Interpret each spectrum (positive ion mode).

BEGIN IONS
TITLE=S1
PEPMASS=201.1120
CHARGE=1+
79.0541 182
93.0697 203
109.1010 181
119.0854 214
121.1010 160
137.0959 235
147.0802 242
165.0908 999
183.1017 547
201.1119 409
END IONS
The ion is C10H17O4+. Retention time: 266 s.
Fragment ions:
  201.1119: C10H17O4+ precursor
  183.1017: C10H15O3+ (H2O lost)
  165.0908: C10H13O2+ (2 H2O lost)
  147.0802: C10H11O+ (3 H2O lost)
  137.0959: C9H13O+ (CH2O2 + H2O lost)
  121.1010: C9H13+ (CH4O4 lost)
  119.0854: C9H11+ (CH6O4 lost)
  109.1010: C8H13+ (C2H4O4 lost)
  93.0697: C7H9+ (C3H8O4 lost)
  79.0541: C6H7+ (C4H10O4 lost)

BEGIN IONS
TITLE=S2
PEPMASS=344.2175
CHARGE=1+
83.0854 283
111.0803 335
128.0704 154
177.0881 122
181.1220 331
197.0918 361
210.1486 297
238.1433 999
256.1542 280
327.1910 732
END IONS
Likely formula C16H26N2O5 ([M+NH4]+, ion C16H30N3O5+). Retention time: 268 s.
Fragment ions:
  327.1910: C16H27N2O5+ (NH3 lost)
  256.1542: C13H22NO4+ (C3H8N2O lost)
  238.1433: C13H20NO3+ (C3H10N2O2 lost)
  210.1486: C12H20NO2+ (C4H10N2O3 lost)
  197.0918: C9H13N2O3+ (C7H17NO2 lost)
  181.1220: C11H17O2+ (C5H13N3O3 lost)
  128.0704: C6H10NO2+
  111.0803: C7H11O+
  83.0854: C6H11+

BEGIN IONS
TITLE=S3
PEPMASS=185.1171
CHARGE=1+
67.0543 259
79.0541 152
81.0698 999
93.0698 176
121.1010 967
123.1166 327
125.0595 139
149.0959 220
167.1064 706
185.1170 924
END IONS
Likely formula C10H16O3 ([M+H]+, ion C10H17O3+). Retention time: 272 s.
Fragment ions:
  185.1170: C10H17O3+ precursor
  167.1064: C10H15O2+ (H2O lost)
  149.0959: C10H13O+ (2 H2O lost)
  125.0595: C7H9O2+ (C3H8O lost)
  123.1166: C9H15+ (CH2O3 lost)
  121.1010: C9H13+ (CH2O2 + H2O lost)
  93.0698: C7H9+ (C3H8O3 lost)
  81.0698: C6H9+ (C4H8O3 lost)
  79.0541: C6H7+ (C4H10O3 lost)
  67.0543: C5H7+ (C5H10O3 lost)

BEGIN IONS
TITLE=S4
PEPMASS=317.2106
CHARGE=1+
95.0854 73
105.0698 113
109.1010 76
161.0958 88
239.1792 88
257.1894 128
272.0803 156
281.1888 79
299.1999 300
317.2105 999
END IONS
The ion is C20H29O3+. Retention time: 273 s.
Fragment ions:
  317.2105: C20H29O3+ precursor
  299.1999: C20H27O2+ (H2O lost)
  281.1888: C20H25O+ (2 H2O lost)
  257.1894: C18H25O+ (C2H4O2 lost)
  239.1792: C18H23+ (C2H6O3 lost)
  161.0958: C11H13O+ (C9H16O2 lost)
  109.1010: C8H13+
  105.0698: C8H9+
  95.0854: C7H11+

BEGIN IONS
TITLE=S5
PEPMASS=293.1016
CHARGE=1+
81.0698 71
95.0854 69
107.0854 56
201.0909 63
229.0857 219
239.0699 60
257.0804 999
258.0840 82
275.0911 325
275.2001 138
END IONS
Level 3: C15H16O6 | [M+H]+ | Altenuene or isomer | C1C(O)C(O)C=C2c3cc(OC)cc(O)c3C(=O)OC12C. Class: Benzopyrans. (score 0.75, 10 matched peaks). Retention time: 274 s.
Fragment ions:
  275.0911: C15H15O5+ (H2O lost)
  257.0804: C15H13O4+ (2 H2O lost)
  239.0699: C15H11O3+ (3 H2O lost)
  229.0857: C14H13O3+ (CH2O2 + H2O lost)
  201.0909: C13H13O2+ (C2H4O4 lost)

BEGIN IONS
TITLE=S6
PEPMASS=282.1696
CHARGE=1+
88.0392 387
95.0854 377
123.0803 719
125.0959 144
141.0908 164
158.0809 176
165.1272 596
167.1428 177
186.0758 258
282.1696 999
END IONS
The ion is C15H24NO4+. Likely class: Carboxylic acids and derivatives. Retention time: 275 s.
Fragment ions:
  282.1696: C15H24NO4+ precursor
  186.0758: C8H12NO4+ (C7H12 lost)
  167.1428: C11H19O+ (C4H5NO3 lost)
  165.1272: C11H17O+ (C4H7NO3 lost)
  158.0809: C7H12NO3+ (C8H12O lost)
  141.0908: C8H13O2+ (C7H11NO2 lost)
  125.0959: C8H13O+ (C7H11NO3 lost)
  123.0803: C8H11O+ (C7H13NO3 lost)
  95.0854: C7H11+ (C8H13NO4 lost)
  88.0392: C3H6NO2+ (C12H18O2 lost)

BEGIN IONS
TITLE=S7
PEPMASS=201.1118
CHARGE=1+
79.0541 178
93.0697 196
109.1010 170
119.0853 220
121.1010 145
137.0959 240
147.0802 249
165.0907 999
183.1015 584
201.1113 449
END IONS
The ion is C10H17O4+. Retention time: 277 s.
Fragment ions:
  201.1113: C10H17O4+ precursor
  183.1015: C10H15O3+ (H2O lost)
  165.0907: C10H13O2+ (2 H2O lost)
  147.0802: C10H11O+ (3 H2O lost)
  137.0959: C9H13O+ (CH2O2 + H2O lost)
  121.1010: C9H13+ (CH4O4 lost)
  119.0853: C9H11+ (CH6O4 lost)
  109.1010: C8H13+ (C2H4O4 lost)
  93.0697: C7H9+ (C3H8O4 lost)
  79.0541: C6H7+ (C4H10O4 lost)

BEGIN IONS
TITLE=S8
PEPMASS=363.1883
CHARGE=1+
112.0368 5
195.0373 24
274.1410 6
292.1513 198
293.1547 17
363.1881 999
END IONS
Likely formula C17H28N2O5 ([M+Na]+, ion C17H28N2NaO5+). Likely class: Carboxylic acids and derivatives. Retention time: 280 s.
Fragment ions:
  363.1881: C17H28N2NaO5+ precursor
  292.1513: C14H23NNaO4+ (C3H5NO lost)
  195.0373: C6H8N2NaO4+ (C11H20O lost)
Possible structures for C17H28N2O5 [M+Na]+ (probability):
  CCCCCCC=CC=C(CCCC(=O)NC(C)C(=O)O)[N+](=O)[O-] (in silico) 0.14
  CC(NC(=O)C(N)CC(=O)OC1C2(C)CCC(C2)C1(C)C)C(=O)O 0.03
  something else 0.83

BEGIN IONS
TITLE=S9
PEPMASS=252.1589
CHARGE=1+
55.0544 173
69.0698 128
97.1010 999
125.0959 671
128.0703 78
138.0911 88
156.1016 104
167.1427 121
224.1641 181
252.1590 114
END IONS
The ion is C14H22NO3+. Retention time: 284 s.
Fragment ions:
  252.1590: C14H22NO3+ precursor
  224.1641: C13H22NO2+ (CO lost)
  167.1427: C11H19O+ (C3H3NO2 lost)
  156.1016: C8H14NO2+ (C6H8O lost)
  138.0911: C8H12NO+ (C6H10O2 lost)
  128.0703: C6H10NO2+ (C8H12O lost)
  125.0959: C8H13O+ (C6H9NO2 lost)
  97.1010: C7H13+ (C7H9NO3 lost)
  69.0698: C5H9+ (C9H13NO3 lost)
  55.0544: C4H7+ (C10H15NO3 lost)

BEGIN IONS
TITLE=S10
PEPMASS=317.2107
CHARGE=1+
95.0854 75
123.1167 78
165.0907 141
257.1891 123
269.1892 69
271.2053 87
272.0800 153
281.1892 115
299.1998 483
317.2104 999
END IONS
The ion is C20H29O3+. Retention time: 285 s.
Fragment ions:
  317.2104: C20H29O3+ precursor
  299.1998: C20H27O2+ (H2O lost)
  281.1892: C20H25O+ (2 H2O lost)
  271.2053: C19H27O+ (CH2O2 lost)
  269.1892: C19H25O+ (CH4O2 lost)
  257.1891: C18H25O+ (C2H4O2 lost)
  165.0907: C10H13O2+ (C10H16O lost)
  123.1167: C9H15+ (C11H14O3 lost)
  95.0854: C7H11+

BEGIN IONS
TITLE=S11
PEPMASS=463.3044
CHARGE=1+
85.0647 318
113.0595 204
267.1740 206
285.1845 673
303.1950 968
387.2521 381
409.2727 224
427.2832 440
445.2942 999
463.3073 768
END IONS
The ion is C27H43O6+. Likely class: Steroids and steroid derivatives. Retention time: 286 s.
Fragment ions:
  463.3073: C27H43O6+ precursor
  445.2942: C27H41O5+ (H2O lost)
  427.2832: C27H39O4+ (2 H2O lost)
  409.2727: C27H37O3+ (3 H2O lost)
  387.2521: C24H35O4+ (C3H8O2 lost)
  303.1950: C19H27O3+ (C8H16O3 lost)
  285.1845: C19H25O2+ (C8H18O4 lost)
  113.0595: C6H9O2+
  85.0647: C5H9O+

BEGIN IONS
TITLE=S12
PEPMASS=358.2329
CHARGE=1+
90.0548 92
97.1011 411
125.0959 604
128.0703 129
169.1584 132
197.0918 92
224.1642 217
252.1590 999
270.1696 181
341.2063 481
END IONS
Likely formula C17H28N2O5 ([M+NH4]+, ion C17H32N3O5+). Likely class: Carboxylic acids and derivatives. Retention time: 287 s.
Fragment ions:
  341.2063: C17H29N2O5+ (NH3 lost)
  270.1696: C14H24NO4+ (C3H8N2O lost)
  252.1590: C14H22NO3+ (C3H10N2O2 lost)
  224.1642: C13H22NO2+ (C4H10N2O3 lost)
  197.0918: C9H13N2O3+ (C8H19NO2 lost)
  169.1584: C11H21O+ (C6H11N3O4 lost)
  128.0703: C6H10NO2+
  125.0959: C8H13O+
  97.1011: C7H13+
  90.0548: C3H8NO2+

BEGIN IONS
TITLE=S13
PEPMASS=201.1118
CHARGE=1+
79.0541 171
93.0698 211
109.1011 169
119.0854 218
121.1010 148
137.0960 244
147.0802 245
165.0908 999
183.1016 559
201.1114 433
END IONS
The ion is C10H17O4+. Retention time: 288 s.
Fragment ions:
  201.1114: C10H17O4+ precursor
  183.1016: C10H15O3+ (H2O lost)
  165.0908: C10H13O2+ (2 H2O lost)
  147.0802: C10H11O+ (3 H2O lost)
  137.0960: C9H13O+ (CH2O2 + H2O lost)
  121.1010: C9H13+ (CH4O4 lost)
  119.0854: C9H11+ (CH6O4 lost)
  109.1011: C8H13+ (C2H4O4 lost)
  93.0698: C7H9+ (C3H8O4 lost)
  79.0541: C6H7+ (C4H10O4 lost)

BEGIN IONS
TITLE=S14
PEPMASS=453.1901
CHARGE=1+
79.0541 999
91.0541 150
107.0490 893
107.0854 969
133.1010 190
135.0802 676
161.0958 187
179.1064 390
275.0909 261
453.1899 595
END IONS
Best ion formula, uncertain: C26H29O7+. Retention time: 290 s.
Fragment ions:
  453.1899: C26H29O7+ precursor
  275.0909: C15H15O5+ (C11H14O2 lost)
  179.1064: C11H15O2+
  161.0958: C11H13O+
  135.0802: C9H11O+
  133.1010: C10H13+
  107.0854: C8H11+
  107.0490: C7H7O+
  91.0541: C7H7+
  79.0541: C6H7+

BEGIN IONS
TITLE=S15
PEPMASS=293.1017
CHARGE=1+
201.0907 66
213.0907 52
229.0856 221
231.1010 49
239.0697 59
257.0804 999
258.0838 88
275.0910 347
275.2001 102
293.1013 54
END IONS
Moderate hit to Altenuene, COc1cc(O)c2c(c1)C1=CC(O)C(O)CC1(C)OC2=O; C15H16O6 as [M+H]+. The formula is firmer than the structure. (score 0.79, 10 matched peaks). Retention time: 290 s.
Fragment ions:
  293.1013: C15H17O6+ precursor
  275.0910: C15H15O5+ (H2O lost)
  257.0804: C15H13O4+ (2 H2O lost)
  239.0697: C15H11O3+ (3 H2O lost)
  231.1010: C14H15O3+ (CH2O3 lost)
  229.0856: C14H13O3+ (CH2O2 + H2O lost)
  213.0907: C14H13O2+ (CH4O4 lost)
  201.0907: C13H13O2+ (C2H4O4 lost)

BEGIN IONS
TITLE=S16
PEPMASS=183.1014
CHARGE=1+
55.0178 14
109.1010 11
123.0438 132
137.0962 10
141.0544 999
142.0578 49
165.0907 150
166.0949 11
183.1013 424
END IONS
The ion is C10H15O3+. Retention time: 291 s.
Fragment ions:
  183.1013: C10H15O3+ precursor
  165.0907: C10H13O2+ (H2O lost)
  141.0544: C7H9O3+ (C3H6 lost)
  123.0438: C7H7O2+ (C3H8O lost)

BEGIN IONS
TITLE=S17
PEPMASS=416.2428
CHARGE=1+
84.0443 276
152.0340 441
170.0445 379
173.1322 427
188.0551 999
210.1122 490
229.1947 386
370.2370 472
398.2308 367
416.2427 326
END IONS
Likely formula C24H33NO5 ([M+H]+, ion C24H34NO5+). Retention time: 292 s.
Fragment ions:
  416.2427: C24H34NO5+ precursor
  398.2308: C24H32NO4+ (H2O lost)
  370.2370: C23H32NO3+ (CH2O2 lost)
  229.1947: C17H25+ (C7H9NO5 lost)
  210.1122: C11H16NO3+
  188.0551: C7H10NO5+
  173.1322: C13H17+
  170.0445: C7H8NO4+
  152.0340: C7H6NO3+
  84.0443: C4H6NO+

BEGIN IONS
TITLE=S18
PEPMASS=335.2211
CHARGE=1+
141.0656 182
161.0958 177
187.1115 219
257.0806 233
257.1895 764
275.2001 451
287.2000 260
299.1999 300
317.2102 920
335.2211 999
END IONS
The ion is C20H31O4+. Retention time: 292 s.
Fragment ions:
  335.2211: C20H31O4+ precursor
  317.2102: C20H29O3+ (H2O lost)
  299.1999: C20H27O2+ (2 H2O lost)
  287.2000: C19H27O2+ (CH4O2 lost)
  275.2001: C18H27O2+ (C2H4O2 lost)
  257.1895: C18H25O+ (C2H6O3 lost)
  187.1115: C13H15O+ (C7H16O3 lost)
  161.0958: C11H13O+ (C9H18O3 lost)

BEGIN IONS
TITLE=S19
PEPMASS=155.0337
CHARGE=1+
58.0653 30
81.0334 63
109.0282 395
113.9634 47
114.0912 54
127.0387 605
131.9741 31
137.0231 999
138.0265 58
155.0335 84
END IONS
Likely formula C7H6O4 ([M+H]+, ion C7H7O4+). Retention time: 294 s.
Fragment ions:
  155.0335: C7H7O4+ precursor
  137.0231: C7H5O3+ (H2O lost)
  127.0387: C6H7O3+ (CO lost)
  109.0282: C6H5O2+ (CH2O2 lost)
  81.0334: C5H5O+ (C2H2O3 lost)

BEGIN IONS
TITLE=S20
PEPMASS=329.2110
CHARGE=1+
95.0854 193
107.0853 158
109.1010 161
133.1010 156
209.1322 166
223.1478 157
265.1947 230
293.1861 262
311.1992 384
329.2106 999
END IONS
The ion is C21H29O3+. Retention time: 297 s.
Fragment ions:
  329.2106: C21H29O3+ precursor
  311.1992: C21H27O2+ (H2O lost)
  265.1947: C20H25+ (CH2O2 + H2O lost)
  223.1478: C17H19+ (C4H10O3 lost)
  209.1322: C16H17+ (C5H12O3 lost)
  133.1010: C10H13+ (C11H16O3 lost)
  109.1010: C8H13+
  107.0853: C8H11+
  95.0854: C7H11+

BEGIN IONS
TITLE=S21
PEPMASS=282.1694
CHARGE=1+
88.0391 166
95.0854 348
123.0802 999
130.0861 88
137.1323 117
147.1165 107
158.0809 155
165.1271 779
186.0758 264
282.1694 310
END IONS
The ion is C15H24NO4+. Likely class: Carboxylic acids and derivatives. Retention time: 298 s.
Fragment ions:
  282.1694: C15H24NO4+ precursor
  186.0758: C8H12NO4+ (C7H12 lost)
  165.1271: C11H17O+ (C4H7NO3 lost)
  158.0809: C7H12NO3+ (C8H12O lost)
  147.1165: C11H15+ (C4H9NO4 lost)
  137.1323: C10H17+ (C5H7NO4 lost)
  130.0861: C6H12NO2+ (C9H12O2 lost)
  123.0802: C8H11O+ (C7H13NO3 lost)
  95.0854: C7H11+ (C8H13NO4 lost)
  88.0391: C3H6NO2+ (C12H18O2 lost)

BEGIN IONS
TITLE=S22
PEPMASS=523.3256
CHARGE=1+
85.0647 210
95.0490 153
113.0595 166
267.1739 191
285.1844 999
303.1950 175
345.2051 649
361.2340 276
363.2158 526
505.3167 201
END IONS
Likely formula C29H46O8 ([M+H]+, ion C29H47O8+). Retention time: 298 s.
Fragment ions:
  505.3167: C29H45O7+ (H2O lost)
  363.2158: C21H31O5+ (C8H16O3 lost)
  345.2051: C21H29O4+ (C8H18O4 lost)
  303.1950: C19H27O3+
  285.1844: C19H25O2+
  267.1739: C19H23O+
  113.0595: C6H9O2+
  95.0490: C6H7O+
  85.0647: C5H9O+

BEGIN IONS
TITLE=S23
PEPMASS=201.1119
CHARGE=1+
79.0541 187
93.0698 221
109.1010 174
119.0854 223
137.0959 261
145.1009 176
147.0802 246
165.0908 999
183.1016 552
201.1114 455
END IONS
The ion is C10H17O4+. Retention time: 299 s.
Fragment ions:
  201.1114: C10H17O4+ precursor
  183.1016: C10H15O3+ (H2O lost)
  165.0908: C10H13O2+ (2 H2O lost)
  147.0802: C10H11O+ (3 H2O lost)
  137.0959: C9H13O+ (CH2O2 + H2O lost)
  119.0854: C9H11+ (CH6O4 lost)
  109.1010: C8H13+ (C2H4O4 lost)
  93.0698: C7H9+ (C3H8O4 lost)
  79.0541: C6H7+ (C4H10O4 lost)

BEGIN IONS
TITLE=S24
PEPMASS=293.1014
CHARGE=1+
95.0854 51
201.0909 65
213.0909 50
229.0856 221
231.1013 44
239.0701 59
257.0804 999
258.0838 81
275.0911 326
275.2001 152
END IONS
Formula C15H16O6, ion [M+H]+. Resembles Altenuene (COc1cc(O)c2c(c1)C1=CC(O)C(O)CC1(C)OC2=O) but not peak for peak; possibly an isomer. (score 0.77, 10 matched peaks). Retention time: 302 s.
Fragment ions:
  275.0911: C15H15O5+ (H2O lost)
  257.0804: C15H13O4+ (2 H2O lost)
  239.0701: C15H11O3+ (3 H2O lost)
  231.1013: C14H15O3+ (CH2O3 lost)
  229.0856: C14H13O3+ (CH2O2 + H2O lost)
  213.0909: C14H13O2+ (CH4O4 lost)
  201.0909: C13H13O2+ (C2H4O4 lost)

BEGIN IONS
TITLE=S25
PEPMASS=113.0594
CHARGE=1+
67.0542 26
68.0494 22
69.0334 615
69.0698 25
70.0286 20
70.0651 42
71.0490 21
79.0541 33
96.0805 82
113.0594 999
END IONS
The ion is C6H9O2+. May be an in-source fragment. Retention time: 305 s.
Fragment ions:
  113.0594: C6H9O2+ precursor
  69.0698: C5H9+ (CO2 lost)
  69.0334: C4H5O+ (C2H4O lost)
  67.0542: C5H7+ (CH2O2 lost)

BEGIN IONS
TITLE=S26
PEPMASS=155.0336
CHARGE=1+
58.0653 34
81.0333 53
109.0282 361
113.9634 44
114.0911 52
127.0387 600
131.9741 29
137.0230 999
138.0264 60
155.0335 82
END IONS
The ion is C7H7O4+. Retention time: 306 s.
Fragment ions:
  155.0335: C7H7O4+ precursor
  137.0230: C7H5O3+ (H2O lost)
  127.0387: C6H7O3+ (CO lost)
  109.0282: C6H5O2+ (CH2O2 lost)
  81.0333: C5H5O+ (C2H2O3 lost)

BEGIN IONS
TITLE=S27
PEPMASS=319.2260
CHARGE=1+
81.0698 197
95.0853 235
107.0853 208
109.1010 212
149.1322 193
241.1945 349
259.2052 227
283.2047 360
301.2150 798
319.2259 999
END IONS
The ion is C20H31O3+. Retention time: 308 s.
Fragment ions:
  319.2259: C20H31O3+ precursor
  301.2150: C20H29O2+ (H2O lost)
  283.2047: C20H27O+ (2 H2O lost)
  259.2052: C18H27O+ (C2H4O2 lost)
  241.1945: C18H25+ (C2H6O3 lost)
  149.1322: C11H17+ (C9H14O3 lost)
  109.1010: C8H13+
  107.0853: C8H11+
  95.0853: C7H11+
  81.0698: C6H9+

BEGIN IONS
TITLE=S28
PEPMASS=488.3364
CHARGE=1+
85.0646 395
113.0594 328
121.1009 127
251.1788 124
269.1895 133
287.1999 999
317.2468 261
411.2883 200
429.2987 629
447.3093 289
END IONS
The ion is C29H46NO5+. This ion alone may not settle the call. Retention time: 308 s.
Fragment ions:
  447.3093: C27H43O5+ (C2H3N lost)
  429.2987: C27H41O4+ (C2H5NO lost)
  411.2883: C27H39O3+ (C2H7NO2 lost)
  317.2468: C21H33O2+ (C8H13NO3 lost)
  287.1999: C19H27O2+
  269.1895: C19H25O+
  251.1788: C19H23+
  121.1009: C9H13+
  113.0594: C6H9O2+
  85.0646: C5H9O+

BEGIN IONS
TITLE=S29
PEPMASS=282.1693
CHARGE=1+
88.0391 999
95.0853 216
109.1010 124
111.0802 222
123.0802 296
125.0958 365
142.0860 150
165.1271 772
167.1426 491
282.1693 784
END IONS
The ion is C15H24NO4+. Likely class: Carboxylic acids and derivatives. Retention time: 309 s.
Fragment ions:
  282.1693: C15H24NO4+ precursor
  167.1426: C11H19O+ (C4H5NO3 lost)
  165.1271: C11H17O+ (C4H7NO3 lost)
  142.0860: C7H12NO2+ (C8H12O2 lost)
  125.0958: C8H13O+ (C7H11NO3 lost)
  123.0802: C8H11O+ (C7H13NO3 lost)
  111.0802: C7H11O+ (C8H13NO3 lost)
  109.1010: C8H13+ (C7H11NO4 lost)
  95.0853: C7H11+ (C8H13NO4 lost)
  88.0391: C3H6NO2+ (C12H18O2 lost)

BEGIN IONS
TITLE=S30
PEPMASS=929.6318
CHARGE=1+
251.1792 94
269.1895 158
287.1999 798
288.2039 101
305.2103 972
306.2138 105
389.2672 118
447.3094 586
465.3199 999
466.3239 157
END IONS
The ion is C54H89O12+. Likely class: Steroids and steroid derivatives. Retention time: 309 s.
Fragment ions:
  465.3199: C27H45O6+
  447.3094: C27H43O5+
  389.2672: C24H37O4+
  305.2103: C19H29O3+
  287.1999: C19H27O2+
  269.1895: C19H25O+
  251.1792: C19H23+

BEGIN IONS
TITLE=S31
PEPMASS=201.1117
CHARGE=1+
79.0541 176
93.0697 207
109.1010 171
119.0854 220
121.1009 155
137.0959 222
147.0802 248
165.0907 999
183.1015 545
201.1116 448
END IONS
The ion is C10H17O4+. Retention time: 311 s.
Fragment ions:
  201.1116: C10H17O4+ precursor
  183.1015: C10H15O3+ (H2O lost)
  165.0907: C10H13O2+ (2 H2O lost)
  147.0802: C10H11O+ (3 H2O lost)
  137.0959: C9H13O+ (CH2O2 + H2O lost)
  121.1009: C9H13+ (CH4O4 lost)
  119.0854: C9H11+ (CH6O4 lost)
  109.1010: C8H13+ (C2H4O4 lost)
  93.0697: C7H9+ (C3H8O4 lost)
  79.0541: C6H7+ (C4H10O4 lost)

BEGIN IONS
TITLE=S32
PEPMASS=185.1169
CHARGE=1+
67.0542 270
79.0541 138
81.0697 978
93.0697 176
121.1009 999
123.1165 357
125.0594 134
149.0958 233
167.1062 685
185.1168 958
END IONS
Likely formula C10H16O3 ([M+H]+, ion C10H17O3+). Retention time: 312 s.
Fragment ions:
  185.1168: C10H17O3+ precursor
  167.1062: C10H15O2+ (H2O lost)
  149.0958: C10H13O+ (2 H2O lost)
  125.0594: C7H9O2+ (C3H8O lost)
  123.1165: C9H15+ (CH2O3 lost)
  121.1009: C9H13+ (CH2O2 + H2O lost)
  93.0697: C7H9+ (C3H8O3 lost)
  81.0697: C6H9+ (C4H8O3 lost)
  79.0541: C6H7+ (C4H10O3 lost)
  67.0542: C5H7+ (C5H10O3 lost)

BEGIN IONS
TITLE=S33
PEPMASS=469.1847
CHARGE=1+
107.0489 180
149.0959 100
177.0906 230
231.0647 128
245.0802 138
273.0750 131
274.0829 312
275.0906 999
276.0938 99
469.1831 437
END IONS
The ion is C26H29O8+. Retention time: 314 s.
Fragment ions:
  469.1831: C26H29O8+ precursor
  275.0906: C15H15O5+ (C11H14O3 lost)
  274.0829: C15H14O5+•
  273.0750: C15H13O5+ (C11H16O3 lost)
  245.0802: C14H13O4+
  231.0647: C13H11O4+
  177.0906: C11H13O2+
  149.0959: C10H13O+
  107.0489: C7H7O+

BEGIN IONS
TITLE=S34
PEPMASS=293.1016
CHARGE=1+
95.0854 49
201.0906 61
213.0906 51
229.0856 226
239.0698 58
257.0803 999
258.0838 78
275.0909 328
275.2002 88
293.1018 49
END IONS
Level 3: C15H16O6 | [M+H]+ | Altenuene or isomer | COc1cc(O)c2c(c1)C1=CC(O)C(O)CC1(C)OC2=O. Retention time: 314 s.
Fragment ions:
  293.1018: C15H17O6+ precursor
  275.0909: C15H15O5+ (H2O lost)
  257.0803: C15H13O4+ (2 H2O lost)
  239.0698: C15H11O3+ (3 H2O lost)
  229.0856: C14H13O3+ (CH2O2 + H2O lost)
  213.0906: C14H13O2+ (CH4O4 lost)
  201.0906: C13H13O2+ (C2H4O4 lost)

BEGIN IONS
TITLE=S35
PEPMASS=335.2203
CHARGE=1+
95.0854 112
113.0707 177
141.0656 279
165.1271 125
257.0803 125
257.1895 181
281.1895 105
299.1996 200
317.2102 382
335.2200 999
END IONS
The ion is C20H31O4+. Retention time: 315 s.
Fragment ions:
  335.2200: C20H31O4+ precursor
  317.2102: C20H29O3+ (H2O lost)
  299.1996: C20H27O2+ (2 H2O lost)
  281.1895: C20H25O+ (3 H2O lost)
  257.1895: C18H25O+ (C2H6O3 lost)
  165.1271: C11H17O+ (C9H14O3 lost)
  95.0854: C7H11+

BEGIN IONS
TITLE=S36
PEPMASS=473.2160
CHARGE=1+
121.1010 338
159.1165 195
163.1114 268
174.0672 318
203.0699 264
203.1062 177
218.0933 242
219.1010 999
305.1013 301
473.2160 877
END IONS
The ion is C26H33O8+. Retention time: 318 s.
Fragment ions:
  473.2160: C26H33O8+ precursor
  305.1013: C16H17O6+ (C10H16O2 lost)
  219.1010: C13H15O3+
  218.0933: C13H14O3+•
  203.1062: C13H15O2+
  203.0699: C12H11O3+
  174.0672: C11H10O2+•
  163.1114: C11H15O+
  159.1165: C12H15+
  121.1010: C9H13+

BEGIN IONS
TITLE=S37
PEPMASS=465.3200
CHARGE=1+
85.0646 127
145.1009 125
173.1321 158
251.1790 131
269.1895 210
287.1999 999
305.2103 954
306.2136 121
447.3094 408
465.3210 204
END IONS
The ion is C27H45O6+. Likely class: Steroids and steroid derivatives. Retention time: 319 s.
Fragment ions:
  465.3210: C27H45O6+ precursor
  447.3094: C27H43O5+ (H2O lost)
  305.2103: C19H29O3+ (C8H16O3 lost)
  287.1999: C19H27O2+ (C8H18O4 lost)
  251.1790: C19H23+
  173.1321: C13H17+
  145.1009: C11H13+
  85.0646: C5H9O+

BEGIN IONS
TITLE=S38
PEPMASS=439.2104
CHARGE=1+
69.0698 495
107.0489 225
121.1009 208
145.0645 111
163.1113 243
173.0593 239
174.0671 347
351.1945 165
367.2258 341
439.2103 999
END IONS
The ion is C26H31O6+. Retention time: 320 s.
Fragment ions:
  439.2103: C26H31O6+ precursor
  367.2258: C24H31O3+ (C2O3 lost)
  351.1945: C23H27O3+ (C3H4O3 lost)
  174.0671: C11H10O2+•
  173.0593: C11H9O2+
  163.1113: C11H15O+
  145.0645: C10H9O+
  121.1009: C9H13+
  107.0489: C7H7O+
  69.0698: C5H9+

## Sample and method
Organism or sample type: Alternaria
Mass spectrometer: Q Exactive
Study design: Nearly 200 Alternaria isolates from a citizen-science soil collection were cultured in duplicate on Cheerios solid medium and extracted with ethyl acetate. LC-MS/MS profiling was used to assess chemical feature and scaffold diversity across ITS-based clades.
Extract: ethyl acetate
Material: fungal culture extract
Method: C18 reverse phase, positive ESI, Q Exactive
Time: 3 weeks
Study: Chemical and Genetic Fungal Diversity
Repository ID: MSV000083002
